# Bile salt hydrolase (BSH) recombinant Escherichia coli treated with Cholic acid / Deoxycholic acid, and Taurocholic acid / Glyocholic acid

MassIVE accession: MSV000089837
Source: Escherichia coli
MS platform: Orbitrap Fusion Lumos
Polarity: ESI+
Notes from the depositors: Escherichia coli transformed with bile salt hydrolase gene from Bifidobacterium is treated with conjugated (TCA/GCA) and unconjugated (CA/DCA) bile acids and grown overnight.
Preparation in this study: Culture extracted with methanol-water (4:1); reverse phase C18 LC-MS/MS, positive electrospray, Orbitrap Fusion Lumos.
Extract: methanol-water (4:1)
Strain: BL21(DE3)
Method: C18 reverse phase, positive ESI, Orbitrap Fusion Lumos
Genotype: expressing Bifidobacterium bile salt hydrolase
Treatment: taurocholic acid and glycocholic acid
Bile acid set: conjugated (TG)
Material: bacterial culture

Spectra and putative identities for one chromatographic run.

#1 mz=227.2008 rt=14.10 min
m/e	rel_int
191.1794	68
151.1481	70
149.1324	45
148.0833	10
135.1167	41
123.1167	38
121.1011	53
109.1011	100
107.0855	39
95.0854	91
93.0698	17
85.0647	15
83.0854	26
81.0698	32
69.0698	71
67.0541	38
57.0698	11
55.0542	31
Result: C14H27O2+; most likely C14H26O2 as [M+H]+. No structure assigned.
Peak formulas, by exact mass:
  55.0542 C4H7+
  57.0698 C4H9+
  67.0541 C5H7+
  69.0698 C5H9+
  81.0698 C6H9+
  83.0854 C6H11+
  85.0647 C5H9O+
  93.0698 C7H9+
  95.0854 C7H11+
  107.0855 C8H11+
  109.1011 C8H13+
  121.1011 C9H13+
  123.1167 C9H15+
  149.1324 C11H17+ (loss of C3H10O2)
  151.1481 C11H19+ (loss of C3H8O2)
  191.1794 C14H23+ (loss of 2 H2O)

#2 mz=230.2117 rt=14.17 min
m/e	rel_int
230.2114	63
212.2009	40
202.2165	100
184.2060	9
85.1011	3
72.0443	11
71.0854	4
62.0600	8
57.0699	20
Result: C13H28NO2+; most likely C13H27NO2 as [M+H]+. No structure assigned.
Peak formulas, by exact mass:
  57.0699 C4H9+
  62.0600 C2H8NO+
  71.0854 C5H11+
  72.0443 C3H6NO+
  184.2060 C12H26N+ (loss of CH2O2)
  202.2165 C12H28NO+ (loss of CO)
  212.2009 C13H26NO+ (loss of H2O)
  230.2114 precursor

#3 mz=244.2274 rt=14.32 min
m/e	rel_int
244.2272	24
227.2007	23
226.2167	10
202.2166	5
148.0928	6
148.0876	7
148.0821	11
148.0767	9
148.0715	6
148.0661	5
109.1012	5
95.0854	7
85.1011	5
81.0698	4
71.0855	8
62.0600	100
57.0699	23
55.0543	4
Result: N-acylethanolamine; NAE 12:0; C14H29NO2; [M+H]+.
Peak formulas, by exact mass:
  55.0543 C4H7+
  57.0699 C4H9+
  62.0600 C2H8NO+
  71.0855 C5H11+
  85.1011 C6H13+
  95.0854 C7H11+
  109.1012 C8H13+
  202.2166 C12H28NO+ (loss of C2H2O)
  226.2167 C14H28NO+ (loss of H2O)
  227.2007 C14H27O2+ (loss of NH3)
  244.2272 precursor

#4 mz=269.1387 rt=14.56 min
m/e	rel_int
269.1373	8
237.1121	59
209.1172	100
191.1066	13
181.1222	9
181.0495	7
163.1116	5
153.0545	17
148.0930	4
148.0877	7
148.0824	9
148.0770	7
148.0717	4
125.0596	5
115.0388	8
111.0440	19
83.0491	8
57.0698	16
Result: The ion is C14H21O5+.
Peak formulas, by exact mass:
  57.0698 C4H9+
  83.0491 C5H7O+
  111.0440 C6H7O2+
  115.0388 C5H7O3+
  125.0596 C7H9O2+
  153.0545 C8H9O3+
  163.1116 C11H15O+
  181.0495 C9H9O4+ (loss of C5H12O)
  181.1222 C11H17O2+ (loss of C3H4O3)
  191.1066 C12H15O2+ (loss of C2H6O3)
  209.1172 C12H17O3+ (loss of C2H4O2)
  237.1121 C13H17O4+ (loss of CH4O)
  269.1373 precursor

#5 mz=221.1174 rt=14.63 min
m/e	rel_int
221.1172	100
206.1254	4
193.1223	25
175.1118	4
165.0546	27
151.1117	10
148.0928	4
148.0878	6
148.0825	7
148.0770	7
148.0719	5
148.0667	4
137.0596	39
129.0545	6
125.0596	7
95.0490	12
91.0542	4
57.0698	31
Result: The ion is C13H17O3+.
Peak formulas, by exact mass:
  57.0698 C4H9+
  91.0542 C7H7+
  95.0490 C6H7O+
  125.0596 C7H9O2+ (loss of C6H8O)
  129.0545 C6H9O3+ (loss of C7H8)
  137.0596 C8H9O2+ (loss of C5H8O)
  151.1117 C10H15O+ (loss of C3H2O2)
  165.0546 C9H9O3+ (loss of C4H8)
  175.1118 C12H15O+ (loss of CH2O2)
  193.1223 C12H17O2+ (loss of CO)
  221.1172 precursor

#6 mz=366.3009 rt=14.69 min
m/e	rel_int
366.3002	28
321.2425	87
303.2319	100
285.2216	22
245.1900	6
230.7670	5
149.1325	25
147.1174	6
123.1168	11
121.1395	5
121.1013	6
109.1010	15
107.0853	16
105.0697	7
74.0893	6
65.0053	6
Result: The ion is C22H40NO3+.
Peak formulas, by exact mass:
  105.0697 C8H9+
  107.0853 C8H11+
  109.1010 C8H13+
  121.1013 C9H13+
  123.1168 C9H15+
  147.1174 C11H15+
  149.1325 C11H17+
  285.2216 C20H29O+ (loss of C2H11NO2)
  303.2319 C20H31O2+ (loss of C2H9NO)
  321.2425 C20H33O3+ (loss of C2H7N)
  366.3002 precursor

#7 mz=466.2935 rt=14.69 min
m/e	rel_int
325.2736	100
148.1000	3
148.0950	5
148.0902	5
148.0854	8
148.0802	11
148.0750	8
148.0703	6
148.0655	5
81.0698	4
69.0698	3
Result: LPE 17:1, C22H44NO7P, [M+H]+; lysophosphatidylethanolamine by its class-specific fragments.
Peak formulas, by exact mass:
  325.2736 C20H37O3+

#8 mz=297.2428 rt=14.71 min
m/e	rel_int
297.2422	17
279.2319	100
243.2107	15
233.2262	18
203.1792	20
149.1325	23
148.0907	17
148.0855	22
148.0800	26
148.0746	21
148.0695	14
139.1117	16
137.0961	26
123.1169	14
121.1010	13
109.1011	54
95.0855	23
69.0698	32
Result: The ion is C18H33O3+.
Peak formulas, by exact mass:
  69.0698 C5H9+
  95.0855 C7H11+
  109.1011 C8H13+
  121.1010 C9H13+
  123.1169 C9H15+
  137.0961 C9H13O+
  139.1117 C9H15O+
  149.1325 C11H17+
  203.1792 C15H23+ (loss of C3H10O3)
  233.2262 C17H29+ (loss of CH2O2 + H2O)
  243.2107 C18H27+ (loss of 3 H2O)
  279.2319 C18H31O2+ (loss of H2O)
  297.2422 precursor

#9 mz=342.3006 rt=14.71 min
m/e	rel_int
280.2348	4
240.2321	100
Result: The ion is C20H40NO3+.
Peak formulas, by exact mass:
  240.2321 C15H30NO+

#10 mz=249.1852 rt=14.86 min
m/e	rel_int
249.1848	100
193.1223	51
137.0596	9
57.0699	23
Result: The ion is C16H25O2+.
Peak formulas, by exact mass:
  57.0699 C4H9+
  137.0596 C8H9O2+
  193.1223 C12H17O2+ (loss of C4H8)
  249.1848 precursor

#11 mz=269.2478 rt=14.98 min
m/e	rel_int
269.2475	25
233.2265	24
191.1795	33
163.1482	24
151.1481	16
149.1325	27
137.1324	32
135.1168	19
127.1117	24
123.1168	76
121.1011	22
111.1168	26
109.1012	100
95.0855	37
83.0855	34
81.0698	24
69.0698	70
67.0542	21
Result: C17H33O2+; most likely C17H32O2 as [M+H]+. No structure assigned.
Ranked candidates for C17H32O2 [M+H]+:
  16% CC(O)CC1C(C)(O)CCC2C(C)(C)CCCC21C
  84% none of these
Peak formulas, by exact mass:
  67.0542 C5H7+
  69.0698 C5H9+
  81.0698 C6H9+
  83.0855 C6H11+
  95.0855 C7H11+
  109.1012 C8H13+
  111.1168 C8H15+
  121.1011 C9H13+
  123.1168 C9H15+
  127.1117 C8H15O+
  135.1168 C10H15+
  137.1324 C10H17+
  151.1481 C11H19+
  191.1795 C14H23+ (loss of C3H10O2)
  233.2265 C17H29+ (loss of 2 H2O)
  269.2475 precursor

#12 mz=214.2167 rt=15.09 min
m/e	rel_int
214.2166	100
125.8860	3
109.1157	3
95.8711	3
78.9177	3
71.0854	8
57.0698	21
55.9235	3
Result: The ion is C13H28NO+.
Peak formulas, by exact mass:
  57.0698 C4H9+
  71.0854 C5H11+
  214.2166 precursor

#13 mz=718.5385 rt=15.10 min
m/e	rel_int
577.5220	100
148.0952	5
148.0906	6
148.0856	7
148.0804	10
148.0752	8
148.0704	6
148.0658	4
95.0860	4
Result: Level 3: PE 34:1 | C39H76NO8P | [M+H]+. Sum composition; the individual chains are not resolved.

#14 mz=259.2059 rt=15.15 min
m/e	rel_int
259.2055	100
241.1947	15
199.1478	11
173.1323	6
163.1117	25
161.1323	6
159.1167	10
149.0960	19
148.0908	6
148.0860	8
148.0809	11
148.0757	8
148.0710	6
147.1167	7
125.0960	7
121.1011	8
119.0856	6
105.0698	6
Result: The ion is C18H27O+.
Peak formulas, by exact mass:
  105.0698 C8H9+
  119.0856 C9H11+
  121.1011 C9H13+
  125.0960 C8H13O+
  147.1167 C11H15+
  149.0960 C10H13O+
  159.1167 C12H15+
  161.1323 C12H17+ (loss of C6H10O)
  163.1117 C11H15O+ (loss of C7H12)
  173.1323 C13H17+ (loss of C5H10O)
  199.1478 C15H19+ (loss of C3H8O)
  241.1947 C18H25+ (loss of H2O)
  259.2055 precursor

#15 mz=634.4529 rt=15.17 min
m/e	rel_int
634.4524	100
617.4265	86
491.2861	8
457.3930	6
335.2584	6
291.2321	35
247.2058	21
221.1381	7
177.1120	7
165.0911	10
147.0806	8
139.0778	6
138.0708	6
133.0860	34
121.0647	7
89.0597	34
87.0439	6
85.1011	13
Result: [M+NH4]+ of C33H60O10: Nonoxynol-9, CCCCCCCCCc1ccc(OCCOCCOCCOCCOCCOCCOCCOCCOCCO)cc1, or an isomer much like it. Likely class: Phenol ethers.
Ranked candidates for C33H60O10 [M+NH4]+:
  50% Nonoxynol-9, CCCCCCCCCc1ccc(OCCOCCOCCOCCOCCOCCOCCOCCOCCO)cc1
  7% CCC(C)CCC(CC)c1ccc(OCCOCCOCCOCCOCCOCCOCCOCCOCCO)cc1
  6% CCC(C)CC(C)(CC)c1ccc(OCCOCCOCCOCCOCCOCCOCCOCCOCCO)cc1
  5% CCCCCCC(C)(C)c1ccc(OCCOCCOCCOCCOCCOCCOCCOCCOCCO)cc1
  32% none of these
Peak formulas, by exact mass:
  85.1011 C6H13+
  87.0439 C4H7O2+
  89.0597 C4H9O2+
  121.0647 C8H9O+
  133.0860 C6H13O3+
  147.0806 C10H11O+
  165.0911 C10H13O2+
  177.1120 C8H17O4+
  221.1381 C10H21O5+
  247.2058 C17H27O+
  291.2321 C19H31O2+
  335.2584 C21H35O3+
  491.2861 C24H43O10+
  617.4265 C33H61O10+ (loss of NH3)
  634.4524 precursor

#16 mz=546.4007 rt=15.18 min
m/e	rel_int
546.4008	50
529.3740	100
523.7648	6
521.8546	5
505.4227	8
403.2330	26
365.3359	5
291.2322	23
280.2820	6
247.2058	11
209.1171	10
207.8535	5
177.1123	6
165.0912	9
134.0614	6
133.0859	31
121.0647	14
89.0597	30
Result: C29H56NO8+; most likely C29H52O8 as [M+NH4]+. No structure assigned.
Ranked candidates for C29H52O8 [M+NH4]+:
  43% CCCCCCCCCc1ccc(OCCOCCOCCOCCOCCOCCOCCO)cc1
  57% none of these
Peak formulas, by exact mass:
  121.0647 C8H9O+
  165.0912 C10H13O2+
  209.1171 C12H17O3+
  247.2058 C17H27O+
  291.2322 C19H31O2+
  403.2330 C20H35O8+
  529.3740 C29H53O8+ (loss of NH3)
  546.4008 precursor

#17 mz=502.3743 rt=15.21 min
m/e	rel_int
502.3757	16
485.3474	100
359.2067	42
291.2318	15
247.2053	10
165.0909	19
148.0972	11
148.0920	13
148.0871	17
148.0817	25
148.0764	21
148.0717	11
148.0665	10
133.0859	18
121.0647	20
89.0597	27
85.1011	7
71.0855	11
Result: The ion is C27H52NO7+.
Peak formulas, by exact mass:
  71.0855 C5H11+
  85.1011 C6H13+
  121.0647 C8H9O+
  165.0909 C10H13O2+
  247.2053 C17H27O+
  359.2067 C18H31O7+
  485.3474 C27H49O7+ (loss of NH3)
  502.3757 precursor

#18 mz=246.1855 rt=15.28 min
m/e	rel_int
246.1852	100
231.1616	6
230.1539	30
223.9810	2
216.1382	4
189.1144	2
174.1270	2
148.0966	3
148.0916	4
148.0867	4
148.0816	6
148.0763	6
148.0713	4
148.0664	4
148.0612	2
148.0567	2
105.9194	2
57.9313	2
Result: The ion is C16H24NO+.
Ranked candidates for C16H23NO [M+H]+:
  21% CC1(C)CCN2CCC(C)(C)c3c(O)ccc1c32
  15% 5,7-ditert-butyl-2-methyl-1,3-benzoxazole, Cc1nc2cc(C(C)(C)C)cc(C(C)(C)C)c2o1
  64% none of these
Peak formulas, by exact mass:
  174.1270 C12H16N+ (loss of C4H8O)
  216.1382 C14H18NO+ (loss of C2H6)
  230.1539 C15H20NO+ (loss of CH4)
  231.1616 C15H21NO+•
  246.1852 precursor

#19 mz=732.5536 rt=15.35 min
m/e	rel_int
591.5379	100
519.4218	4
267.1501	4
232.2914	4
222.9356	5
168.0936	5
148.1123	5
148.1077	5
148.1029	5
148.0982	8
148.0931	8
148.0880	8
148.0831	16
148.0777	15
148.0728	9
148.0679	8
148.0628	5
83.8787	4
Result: phosphatidylethanolamine; PE 35:1; C40H78NO8P; [M+H]+.
Peak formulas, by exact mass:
  148.1123 C10H14N+

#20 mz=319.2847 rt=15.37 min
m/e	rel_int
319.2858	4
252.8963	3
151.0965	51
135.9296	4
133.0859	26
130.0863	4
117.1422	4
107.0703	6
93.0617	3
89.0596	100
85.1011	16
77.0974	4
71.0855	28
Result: Triethylene Glycol Monododecyl Ether, C18H38O4, [M+H]+, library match (level 2). SMILES CCCCCCCCCCCCOCCOCCOCCO The spectrum does not place double bonds or branches.
Peak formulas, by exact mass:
  71.0855 C5H11+
  85.1011 C6H13+
  107.0703 C4H11O3+
  151.0965 C6H15O4+
  319.2858 precursor
